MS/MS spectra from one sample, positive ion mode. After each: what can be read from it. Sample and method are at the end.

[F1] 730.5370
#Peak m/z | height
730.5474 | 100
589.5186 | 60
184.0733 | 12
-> Ion formula C40H77NO8P+; adduct and structure open. Observed at 395 s.

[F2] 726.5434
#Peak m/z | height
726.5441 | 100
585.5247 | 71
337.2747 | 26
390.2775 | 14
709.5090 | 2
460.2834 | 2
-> Lipid PE O-36:4 (C41H76NO7P, [M+H]+); chains and positions are not fixed. Observed at 405 s.

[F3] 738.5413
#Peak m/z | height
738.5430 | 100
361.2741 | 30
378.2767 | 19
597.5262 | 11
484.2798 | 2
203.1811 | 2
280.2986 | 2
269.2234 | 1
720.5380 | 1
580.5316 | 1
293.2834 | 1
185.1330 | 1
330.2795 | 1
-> C42H77NO7P+; most likely C42H76NO7P as [M+H]+. No structure assigned. Observed at 413 s.

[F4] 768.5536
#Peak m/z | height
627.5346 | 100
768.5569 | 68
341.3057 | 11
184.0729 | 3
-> Ion formula C43H79NO8P+; adduct and structure open. Class: Glycerophospholipids. Observed at 419 s.

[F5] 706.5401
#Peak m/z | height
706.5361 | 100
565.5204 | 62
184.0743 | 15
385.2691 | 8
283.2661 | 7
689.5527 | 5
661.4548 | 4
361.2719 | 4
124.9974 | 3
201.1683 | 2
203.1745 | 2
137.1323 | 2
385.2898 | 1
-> Main product ions: 565.5204 C36H69O4+, 184.0743 C5H15NO4P+. Ion formula C38H77NO8P+; adduct and structure open. Observed at 421 s.

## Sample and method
Species: Rattus norvegicus
Sample: method: RP LC-QTOF; material: plasma
Title: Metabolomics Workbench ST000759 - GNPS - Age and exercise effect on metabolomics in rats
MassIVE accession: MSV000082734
